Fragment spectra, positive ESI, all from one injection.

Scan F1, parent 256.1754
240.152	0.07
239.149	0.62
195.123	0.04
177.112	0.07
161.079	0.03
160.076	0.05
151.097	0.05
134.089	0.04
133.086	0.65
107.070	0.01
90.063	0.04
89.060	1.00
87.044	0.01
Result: [M+NH4]+ of C10H22O6: pentaethylene glycol, OCCOCCOCCOCCOCCO. Estimated probability 0.91. Retention time: 63 s.
Peak formulas, by exact mass: 89.060: C4H9O2+ | 133.086: C6H13O3+ | 151.097: C6H15O4+ | 177.112: C8H17O4+ (C2H9NO2 lost) | 239.149: C10H23O6+ (NH3 lost)
Chance of each structure for C10H22O6 [M+NH4]+: pentaethylene glycol, OCCOCCOCCOCCOCCO: 0.91 | not listed: 0.09

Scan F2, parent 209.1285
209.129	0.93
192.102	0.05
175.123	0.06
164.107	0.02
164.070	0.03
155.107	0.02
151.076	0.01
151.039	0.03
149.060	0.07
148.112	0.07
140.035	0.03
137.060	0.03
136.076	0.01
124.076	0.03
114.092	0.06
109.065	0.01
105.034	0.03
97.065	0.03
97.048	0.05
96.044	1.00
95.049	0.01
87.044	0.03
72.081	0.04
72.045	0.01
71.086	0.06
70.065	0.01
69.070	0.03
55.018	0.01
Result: Composition C11H17N2O2+; not identified further. Estimated probability 0.98. Retention time: 63 s.
Peak formulas, by exact mass: 71.086: C5H11+ | 72.081: C4H10N+ | 96.044: C5H6NO+ | 114.092: C6H12NO+ (C5H5NO lost) | 148.112: C10H14N+ (CH3NO2 lost) | 149.060: C9H9O2+ (C2H8N2 lost) | 192.102: C11H14NO2+ (NH3 lost) | 209.129: precursor

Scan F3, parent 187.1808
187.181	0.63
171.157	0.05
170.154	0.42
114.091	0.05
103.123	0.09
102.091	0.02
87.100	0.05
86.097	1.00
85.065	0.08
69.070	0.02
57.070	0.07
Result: Ion C10H23N2O+, likely [M+H]+ of C10H22N2O; structure open. Estimated probability 0.99. Retention time: 64 s.
Peak formulas, by exact mass: 57.070: C4H9+ | 85.065: C5H9O+ | 86.097: C5H12N+ | 103.123: C5H15N2+ (C5H8O lost) | 114.091: C6H12NO+ (C4H11N lost) | 170.154: C10H20NO+ (NH3 lost) | 187.181: precursor
Chance of each structure for C10H22N2O [M+H]+: C5:0 Cadaverine, CCCCC(=O)NCCCCCN (in silico): 0.06 | N-(5-aminopentyl)-3-methylbutanamide, CC(C)CC(=O)NCCCCCN (in silico): 0.05 | not listed: 0.89

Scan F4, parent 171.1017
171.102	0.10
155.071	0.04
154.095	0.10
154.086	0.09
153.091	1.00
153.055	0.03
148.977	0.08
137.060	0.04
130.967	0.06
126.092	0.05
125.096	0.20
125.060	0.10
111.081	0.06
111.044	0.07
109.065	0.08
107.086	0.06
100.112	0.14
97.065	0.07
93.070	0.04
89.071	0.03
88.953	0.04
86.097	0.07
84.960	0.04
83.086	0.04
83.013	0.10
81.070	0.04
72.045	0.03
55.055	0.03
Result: Composition C9H15O3+; not identified further. Estimated probability 1.00. Retention time: 65 s.
Peak formulas, by exact mass: 81.070: C6H9+ (C3H6O3 lost) | 83.013: C4H3O2+ (C5H12O lost) | 93.070: C7H9+ (C2H6O3 lost) | 97.065: C6H9O+ (C3H6O2 lost) | 107.086: C8H11+ (CH2O2 + H2O lost) | 109.065: C7H9O+ (C2H6O2 lost) | 111.044: C6H7O2+ (C3H8O lost) | 111.081: C7H11O+ (C2H4O2 lost) | 125.060: C7H9O2+ (C2H6O lost) | 125.096: C8H13O+ (CH2O2 lost) | 153.091: C9H13O2+ (H2O lost) | 171.102: precursor

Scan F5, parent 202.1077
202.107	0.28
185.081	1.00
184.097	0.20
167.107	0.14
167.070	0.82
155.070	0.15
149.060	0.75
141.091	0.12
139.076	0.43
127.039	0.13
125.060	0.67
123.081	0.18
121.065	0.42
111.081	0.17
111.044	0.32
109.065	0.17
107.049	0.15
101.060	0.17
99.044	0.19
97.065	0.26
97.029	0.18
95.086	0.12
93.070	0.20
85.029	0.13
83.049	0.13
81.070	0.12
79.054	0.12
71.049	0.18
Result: Composition C9H16NO4+; not identified further. Estimated probability 1.00. Retention time: 65 s.
Peak formulas, by exact mass: 71.049: C4H7O+ | 79.054: C6H7+ | 81.070: C6H9+ | 83.049: C5H7O+ | 85.029: C4H5O2+ | 93.070: C7H9+ | 95.086: C7H11+ | 97.029: C5H5O2+ | 97.065: C6H9O+ | 99.044: C5H7O2+ | 101.060: C5H9O2+ | 107.049: C7H7O+ (C2H9NO3 lost) | 109.065: C7H9O+ (C2H7NO3 lost) | 111.044: C6H7O2+ (C3H9NO2 lost) | 111.081: C7H11O+ (C2H5NO3 lost) | 121.065: C8H9O+ (CH7NO3 lost) | 123.081: C8H11O+ (CH5NO3 lost) | 125.060: C7H9O2+ (C2H7NO2 lost) | 127.039: C6H7O3+ (C3H9NO lost) | 139.076: C8H11O2+ (CH5NO2 lost) | 141.091: C8H13O2+ (CH3NO2 lost) | 149.060: C9H9O2+ (2 H2O + NH3 lost) | 155.070: C8H11O3+ (CH5NO lost) | 167.070: C9H11O3+ (H2O + NH3 lost) | 184.097: C9H14NO3+ (H2O lost) | 185.081: C9H13O4+ (NH3 lost) | 202.107: precursor

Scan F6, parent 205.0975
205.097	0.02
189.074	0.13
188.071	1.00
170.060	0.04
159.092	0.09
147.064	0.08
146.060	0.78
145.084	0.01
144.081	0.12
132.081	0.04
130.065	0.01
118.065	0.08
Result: Tryptophan, C11H12N2O2, [M+H]+, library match (level 2). SMILES NC(Cc1c[nH]c2ccccc12)C(=O)O Could also be O=C(O)CNCc1c[nH]c2ccccc12. Retention time: 66 s.
Peak formulas, by exact mass: 118.065: C8H8N+ (C3H5NO2 lost) | 130.065: C9H8N+ (C2H5NO2 lost) | 132.081: C9H10N+ (C2H3NO2 lost) | 144.081: C10H10N+ (CH3NO2 lost) | 146.060: C9H8NO+ (C2H5NO lost) | 159.092: C10H11N2+ (CH2O2 lost) | 170.060: C11H8NO+ (H2O + NH3 lost) | 188.071: C11H10NO2+ (NH3 lost) | 205.097: precursor

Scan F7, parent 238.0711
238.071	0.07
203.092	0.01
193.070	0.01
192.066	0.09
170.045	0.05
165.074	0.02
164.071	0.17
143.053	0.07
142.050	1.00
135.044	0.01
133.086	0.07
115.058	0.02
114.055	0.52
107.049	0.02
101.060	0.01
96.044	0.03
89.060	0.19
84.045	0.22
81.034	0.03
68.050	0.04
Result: Composition C11H12NO5+; not identified further. Likely class: Carboxylic acids and derivatives. Estimated probability 1.00. Retention time: 67 s.
Peak formulas, by exact mass: 68.050: C4H6N+ | 84.045: C4H6NO+ | 114.055: C5H8NO2+ | 142.050: C6H8NO3+ (C5H4O2 lost) | 164.071: C9H10NO2+ (C2H2O3 lost) | 170.045: C7H8NO4+ (C4H4O lost) | 192.066: C10H10NO3+ (CH2O2 lost) | 238.071: precursor

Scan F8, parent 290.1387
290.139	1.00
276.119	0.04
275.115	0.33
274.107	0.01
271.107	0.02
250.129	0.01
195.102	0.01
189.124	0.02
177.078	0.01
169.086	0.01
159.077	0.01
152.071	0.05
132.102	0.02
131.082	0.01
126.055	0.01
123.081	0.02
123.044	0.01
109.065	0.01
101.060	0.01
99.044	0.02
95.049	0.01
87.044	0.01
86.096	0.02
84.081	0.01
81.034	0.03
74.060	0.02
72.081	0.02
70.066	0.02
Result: Ion C16H20NO4+, likely [M+H]+ of C16H19NO4; structure open. Estimated probability 0.71. Retention time: 70 s.
Peak formulas, by exact mass: 70.066: C4H8N+ | 72.081: C4H10N+ | 74.060: C3H8NO+ | 81.034: C5H5O+ | 86.096: C5H12N+ | 95.049: C6H7O+ | 99.044: C5H7O2+ | 123.081: C8H11O+ | 126.055: C6H8NO2+ | 132.102: C6H14NO2+ | 152.071: C8H10NO2+ | 275.115: C15H17NO4+• | 290.139: precursor

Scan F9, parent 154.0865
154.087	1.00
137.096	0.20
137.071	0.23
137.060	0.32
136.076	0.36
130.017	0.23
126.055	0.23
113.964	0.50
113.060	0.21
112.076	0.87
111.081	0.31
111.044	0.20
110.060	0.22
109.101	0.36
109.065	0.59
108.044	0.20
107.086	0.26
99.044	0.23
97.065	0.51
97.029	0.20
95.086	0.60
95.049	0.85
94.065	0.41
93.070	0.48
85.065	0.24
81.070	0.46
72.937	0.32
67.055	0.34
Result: Composition C8H12NO2+; not identified further. Estimated probability 0.99. Retention time: 71 s.
Peak formulas, by exact mass: 67.055: C5H7+ (C3H5NO2 lost) | 81.070: C6H9+ (C2H3NO2 lost) | 85.065: C5H9O+ (C3H3NO lost) | 93.070: C7H9+ (CH3NO2 lost) | 94.065: C6H8N+ (C2H4O2 lost) | 95.049: C6H7O+ (C2H5NO lost) | 95.086: C7H11+ (CHNO2 lost) | 97.029: C5H5O2+ (C3H7N lost) | 97.065: C6H9O+ (C2H3NO lost) | 99.044: C5H7O2+ (C3H5N lost) | 108.044: C6H6NO+ (C2H6O lost) | 109.065: C7H9O+ (CH3NO lost) | 110.060: C6H8NO+ (C2H4O lost) | 111.044: C6H7O2+ (C2H5N lost) | 111.081: C7H11O+ (HNCO lost) | 112.076: C6H10NO+ (C2H2O lost) | 113.060: C6H9O2+ (C2H3N lost) | 126.055: C6H8NO2+ (C2H4 lost) | 136.076: C8H10NO+ (H2O lost) | 137.060: C8H9O2+ (NH3 lost) | 154.087: precursor

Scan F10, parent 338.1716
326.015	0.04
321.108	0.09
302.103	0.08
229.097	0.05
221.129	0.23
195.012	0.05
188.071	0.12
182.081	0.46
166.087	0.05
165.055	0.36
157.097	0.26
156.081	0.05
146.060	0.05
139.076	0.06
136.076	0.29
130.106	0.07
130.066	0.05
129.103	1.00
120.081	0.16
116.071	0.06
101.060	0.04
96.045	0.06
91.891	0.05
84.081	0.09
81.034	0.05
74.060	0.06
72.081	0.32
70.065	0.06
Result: Ion C16H24N3O5+, likely [M+H]+ of C16H23N3O5; structure open. Estimated probability 0.97. Retention time: 72 s.
Peak formulas, by exact mass: 70.065: C4H8N+ | 72.081: C4H10N+ | 74.060: C3H8NO+ | 81.034: C5H5O+ | 84.081: C5H10N+ | 96.045: C5H6NO+ | 101.060: C5H9O2+ | 116.071: C5H10NO2+ | 120.081: C8H10N+ | 129.103: C6H13N2O+ | 130.066: C9H8N+ | 136.076: C8H10NO+ | 139.076: C8H11O2+ | 146.060: C9H8NO+ | 156.081: C11H10N+ | 157.097: C7H13N2O2+ | 165.055: C9H9O3+ | 166.087: C9H12NO2+ | 182.081: C9H12NO3+ | 188.071: C11H10NO2+ | 221.129: C12H17N2O2+ | 229.097: C13H13N2O2+
Chance of each structure for C16H23N3O5 [M+H]+: Gly-Val-Tyr, CC(C)C(NC(=O)CN)C(=O)NC(Cc1ccc(O)cc1)C(=O)O: 0.19 | Val-Gly-Tyr, CC(C)C(N)C(=O)NCC(=O)NC(Cc1ccc(O)cc1)C(=O)O: 0.04 | not listed: 0.77

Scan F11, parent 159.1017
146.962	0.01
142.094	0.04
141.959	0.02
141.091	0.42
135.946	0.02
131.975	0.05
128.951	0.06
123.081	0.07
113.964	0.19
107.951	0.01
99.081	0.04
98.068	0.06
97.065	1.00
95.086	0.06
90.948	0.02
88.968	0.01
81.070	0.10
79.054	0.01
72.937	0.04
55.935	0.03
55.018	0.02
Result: Ion C8H15O3+, likely [M+H]+ of C8H14O3; structure open. Estimated probability 0.96. Retention time: 73 s.
Peak formulas, by exact mass: 81.070: C6H9+ (C2H6O3 lost) | 95.086: C7H11+ (CH2O2 + H2O lost) | 97.065: C6H9O+ (C2H6O2 lost) | 123.081: C8H11O+ (2 H2O lost) | 141.091: C8H13O2+ (H2O lost)

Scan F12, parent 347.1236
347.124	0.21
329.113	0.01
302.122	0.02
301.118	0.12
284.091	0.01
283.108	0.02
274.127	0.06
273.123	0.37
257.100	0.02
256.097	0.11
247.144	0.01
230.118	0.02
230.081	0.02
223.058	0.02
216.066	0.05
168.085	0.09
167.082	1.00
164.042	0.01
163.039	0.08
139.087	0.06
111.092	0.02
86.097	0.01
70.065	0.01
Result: Ion C17H19N2O6+, likely [M+H]+ of C17H18N2O6; structure open. Estimated probability 0.97. Retention time: 74 s.
Peak formulas, by exact mass: 139.087: C7H11N2O+ | 163.039: C9H7O3+ | 167.082: C8H11N2O2+ | 216.066: C12H10NO3+ | 256.097: C15H14NO3+ (C2H5NO3 lost) | 273.123: C15H17N2O3+ (C2H2O3 lost) | 301.118: C16H17N2O4+ (CH2O2 lost) | 347.124: precursor

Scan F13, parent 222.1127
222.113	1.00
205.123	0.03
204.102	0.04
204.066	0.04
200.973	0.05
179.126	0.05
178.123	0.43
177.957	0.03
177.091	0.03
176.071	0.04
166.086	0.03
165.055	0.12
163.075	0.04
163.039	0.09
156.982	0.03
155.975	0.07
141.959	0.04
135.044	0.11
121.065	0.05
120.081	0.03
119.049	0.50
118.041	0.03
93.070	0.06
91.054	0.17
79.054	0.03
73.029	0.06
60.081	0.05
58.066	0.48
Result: Composition C12H16NO3+; not identified further. Estimated probability 1.00. Retention time: 75 s.
Peak formulas, by exact mass: 58.066: C3H8N+ | 60.081: C3H10N+ | 73.029: C3H5O2+ | 79.054: C6H7+ | 91.054: C7H7+ | 93.070: C7H9+ | 119.049: C8H7O+ | 120.081: C8H10N+ | 121.065: C8H9O+ | 135.044: C8H7O2+ (C4H9NO lost) | 163.039: C9H7O3+ (C3H9N lost) | 163.075: C10H11O2+ (C2H5NO lost) | 165.055: C9H9O3+ (C3H7N lost) | 166.086: C9H12NO2+ (C3H4O lost) | 176.071: C10H10NO2+ (C2H6O lost) | 177.091: C11H13O2+ (CH3NO lost) | 178.123: C11H16NO+ (CO2 lost) | 204.102: C12H14NO2+ (H2O lost) | 222.113: precursor

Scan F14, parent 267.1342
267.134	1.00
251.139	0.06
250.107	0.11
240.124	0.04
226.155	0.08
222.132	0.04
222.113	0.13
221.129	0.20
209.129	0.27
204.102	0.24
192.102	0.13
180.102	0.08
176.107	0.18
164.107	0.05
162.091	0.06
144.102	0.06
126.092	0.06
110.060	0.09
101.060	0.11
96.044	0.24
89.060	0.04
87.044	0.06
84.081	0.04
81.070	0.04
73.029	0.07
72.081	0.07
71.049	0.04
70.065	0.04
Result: Ion C13H19N2O4+, likely [M+H]+ of C13H18N2O4; structure open. Estimated probability 0.80. Retention time: 78 s.
Peak formulas, by exact mass: 70.065: C4H8N+ | 71.049: C4H7O+ | 72.081: C4H10N+ | 73.029: C3H5O2+ | 81.070: C6H9+ | 84.081: C5H10N+ | 87.044: C4H7O2+ | 89.060: C4H9O2+ | 96.044: C5H6NO+ | 101.060: C5H9O2+ | 110.060: C6H8NO+ | 126.092: C7H12NO+ | 144.102: C7H14NO2+ | 162.091: C10H12NO+ | 164.107: C10H14NO+ | 176.107: C11H14NO+ (C2H5NO3 lost) | 180.102: C10H14NO2+ (C3H5NO2 lost) | 192.102: C11H14NO2+ (C2H5NO2 lost) | 204.102: C12H14NO2+ (CH5NO2 lost) | 209.129: C11H17N2O2+ (C2H2O2 lost) | 221.129: C12H17N2O2+ (CH2O2 lost) | 222.113: C12H16NO3+ (CH3NO lost) | 240.124: C12H18NO4+ (HCN lost) | 250.107: C13H16NO4+ (NH3 lost) | 267.134: precursor

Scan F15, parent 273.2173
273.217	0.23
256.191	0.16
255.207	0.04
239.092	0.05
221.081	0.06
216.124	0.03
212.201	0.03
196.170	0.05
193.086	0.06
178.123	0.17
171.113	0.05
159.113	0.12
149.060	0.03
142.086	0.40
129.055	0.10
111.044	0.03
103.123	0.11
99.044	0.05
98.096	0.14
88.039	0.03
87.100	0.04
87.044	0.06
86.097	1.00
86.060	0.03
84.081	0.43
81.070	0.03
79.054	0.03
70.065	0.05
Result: Ion C14H29N2O3+, likely [M+H]+ of C14H28N2O3; structure open. Estimated probability 0.85. Retention time: 78 s.
Peak formulas, by exact mass: 70.065: C4H8N+ | 84.081: C5H10N+ | 86.097: C5H12N+ | 87.044: C4H7O2+ | 98.096: C6H12N+ | 99.044: C5H7O2+ | 103.123: C5H15N2+ | 129.055: C6H9O3+ | 142.086: C7H12NO2+ | 159.113: C7H15N2O2+ | 171.113: C8H15N2O2+ | 178.123: C11H16NO+ (C3H13NO2 lost) | 196.170: C12H22NO+ (C2H7NO2 lost) | 255.207: C14H27N2O2+ (H2O lost) | 256.191: C14H26NO3+ (NH3 lost) | 273.217: precursor

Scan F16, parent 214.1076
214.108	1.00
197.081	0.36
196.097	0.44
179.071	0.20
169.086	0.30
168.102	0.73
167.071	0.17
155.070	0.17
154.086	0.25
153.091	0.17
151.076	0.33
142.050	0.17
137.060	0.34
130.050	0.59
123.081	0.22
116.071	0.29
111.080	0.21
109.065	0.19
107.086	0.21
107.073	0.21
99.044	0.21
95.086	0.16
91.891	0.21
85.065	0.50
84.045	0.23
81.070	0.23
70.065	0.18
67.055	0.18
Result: Composition C10H16NO4+; not identified further. Estimated probability 0.99. Retention time: 80 s.
Peak formulas, by exact mass: 67.055: C5H7+ | 70.065: C4H8N+ | 81.070: C6H9+ | 84.045: C4H6NO+ | 85.065: C5H9O+ | 95.086: C7H11+ | 99.044: C5H7O2+ | 107.073: C7H9N+• | 107.086: C8H11+ | 109.065: C7H9O+ | 111.080: C7H11O+ | 116.071: C5H10NO2+ (C5H6O2 lost) | 123.081: C8H11O+ (C2H5NO3 lost) | 130.050: C5H8NO3+ (C5H8O lost) | 137.060: C8H9O2+ (C2H7NO2 lost) | 142.050: C6H8NO3+ (C4H8O lost) | 151.076: C9H11O2+ (CH5NO2 lost) | 153.091: C9H13O2+ (CH3NO2 lost) | 154.086: C8H12NO2+ (C2H4O2 lost) | 155.070: C8H11O3+ (C2H5NO lost) | 167.071: C9H11O3+ (CH5NO lost) | 168.102: C9H14NO2+ (CH2O2 lost) | 169.086: C9H13O3+ (CH3NO lost) | 179.071: C10H11O3+ (H2O + NH3 lost) | 196.097: C10H14NO3+ (H2O lost) | 197.081: C10H13O4+ (NH3 lost) | 214.108: precursor

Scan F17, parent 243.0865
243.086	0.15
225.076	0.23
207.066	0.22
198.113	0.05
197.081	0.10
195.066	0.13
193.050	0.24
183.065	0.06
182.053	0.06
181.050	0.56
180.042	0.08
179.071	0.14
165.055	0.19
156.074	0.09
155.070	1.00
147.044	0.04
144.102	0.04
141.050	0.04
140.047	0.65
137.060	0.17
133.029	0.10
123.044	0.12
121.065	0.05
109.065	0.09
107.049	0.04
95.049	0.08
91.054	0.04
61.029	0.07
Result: Ion C11H15O6+, likely [M+H]+ of C11H14O6; structure open. Estimated probability 0.98. Retention time: 82 s.
Peak formulas, by exact mass: 61.029: C2H5O2+ | 95.049: C6H7O+ | 107.049: C7H7O+ | 109.065: C7H9O+ | 121.065: C8H9O+ | 123.044: C7H7O2+ | 133.029: C8H5O2+ | 137.060: C8H9O2+ | 140.047: C7H8O3+• | 155.070: C8H11O3+ (C3H4O3 lost) | 165.055: C9H9O3+ (C2H6O3 lost) | 179.071: C10H11O3+ (CH2O2 + H2O lost) | 181.050: C9H9O4+ (C2H6O2 lost) | 183.065: C9H11O4+ (C2H4O2 lost) | 193.050: C10H9O4+ (CH6O2 lost) | 195.066: C10H11O4+ (CH4O2 lost) | 197.081: C10H13O4+ (CH2O2 lost) | 207.066: C11H11O4+ (2 H2O lost) | 225.076: C11H13O5+ (H2O lost) | 243.086: precursor
Chance of each structure for C11H14O6 [M+H]+: 2,3-dihydroxy-1-(4-hydroxy-3,5-dimethoxyphenyl)propan-1-one, COc1cc(C(=O)C(O)CO)cc(OC)c1O: 0.48 | methyl 2-hydroxy-2-(4-hydroxy-3,5-dimethoxyphenyl)acetate, COC(=O)C(O)c1cc(OC)c(O)c(OC)c1: 0.04 | not listed: 0.48

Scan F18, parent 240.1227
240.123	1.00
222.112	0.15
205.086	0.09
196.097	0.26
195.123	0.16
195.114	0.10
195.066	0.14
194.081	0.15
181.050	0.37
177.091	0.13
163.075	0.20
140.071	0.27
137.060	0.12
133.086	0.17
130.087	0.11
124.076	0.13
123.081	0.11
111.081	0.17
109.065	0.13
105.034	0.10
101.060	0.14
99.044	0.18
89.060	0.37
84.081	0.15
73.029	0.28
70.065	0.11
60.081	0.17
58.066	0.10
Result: Best ion formula, uncertain: C12H18NO4+. Estimated probability 0.59. Retention time: 85 s.
Peak formulas, by exact mass: 58.066: C3H8N+ | 60.081: C3H10N+ | 70.065: C4H8N+ | 73.029: C3H5O2+ | 84.081: C5H10N+ | 89.060: C4H9O2+ | 99.044: C5H7O2+ | 101.060: C5H9O2+ | 105.034: C7H5O+ | 109.065: C7H9O+ | 111.081: C7H11O+ | 123.081: C8H11O+ | 124.076: C7H10NO+ | 130.087: C6H12NO2+ | 133.086: C6H13O3+ | 137.060: C8H9O2+ | 140.071: C7H10NO2+ | 163.075: C10H11O2+ (C2H7NO2 lost) | 177.091: C11H13O2+ (CH5NO2 lost) | 181.050: C9H9O4+ (C3H9N lost) | 194.081: C10H12NO3+ (C2H6O lost) | 195.066: C10H11O4+ (C2H7N lost) | 196.097: C10H14NO3+ (C2H4O lost) | 205.086: C12H13O3+ (H2O + NH3 lost) | 222.112: C12H16NO3+ (H2O lost) | 240.123: precursor

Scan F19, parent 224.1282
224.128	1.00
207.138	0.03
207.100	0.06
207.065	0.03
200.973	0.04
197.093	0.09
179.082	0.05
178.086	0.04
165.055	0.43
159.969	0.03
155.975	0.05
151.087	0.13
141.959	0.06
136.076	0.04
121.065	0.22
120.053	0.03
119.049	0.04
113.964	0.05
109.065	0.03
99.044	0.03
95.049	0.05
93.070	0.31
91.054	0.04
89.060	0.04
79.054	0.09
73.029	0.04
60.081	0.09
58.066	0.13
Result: Composition C12H18NO3+; not identified further. Estimated probability 1.00. Retention time: 86 s.
Peak formulas, by exact mass: 58.066: C3H8N+ | 60.081: C3H10N+ | 73.029: C3H5O2+ | 79.054: C6H7+ | 91.054: C7H7+ | 93.070: C7H9+ | 95.049: C6H7O+ | 99.044: C5H7O2+ | 109.065: C7H9O+ | 119.049: C8H7O+ | 121.065: C8H9O+ | 136.076: C8H10NO+ (C4H8O2 lost) | 165.055: C9H9O3+ (C3H9N lost) | 178.086: C10H12NO2+ (C2H6O lost) | 224.128: precursor

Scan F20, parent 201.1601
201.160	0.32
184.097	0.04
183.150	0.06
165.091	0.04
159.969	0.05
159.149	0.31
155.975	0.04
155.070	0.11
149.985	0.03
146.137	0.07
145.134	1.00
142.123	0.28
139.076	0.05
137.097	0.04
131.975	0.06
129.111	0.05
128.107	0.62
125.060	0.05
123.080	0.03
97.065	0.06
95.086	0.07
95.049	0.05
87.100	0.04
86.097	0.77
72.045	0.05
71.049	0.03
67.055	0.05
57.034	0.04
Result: C10H20N2O2, [M+H]+: CCC(=O)NCCCCCNC(C)=O or an isomer (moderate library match). Retention time: 87 s.
Peak formulas, by exact mass: 57.034: C3H5O+ | 72.045: C3H6NO+ | 86.097: C5H12N+ | 95.049: C6H7O+ | 128.107: C7H14NO+ (C3H7NO lost) | 142.123: C8H16NO+ (C2H5NO lost) | 145.134: C7H17N2O+ (C3H4O lost) | 159.149: C8H19N2O+ (C2H2O lost) | 183.150: C10H19N2O+ (H2O lost) | 201.160: precursor

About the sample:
Organism or sample type: Homo sapiens
MS platform: Q Exactive
Study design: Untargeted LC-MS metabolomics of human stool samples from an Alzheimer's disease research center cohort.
Material: stool
Data set: U19 Stanford ADRC Samples
Keywords: metabolomics, stool samples
Accession: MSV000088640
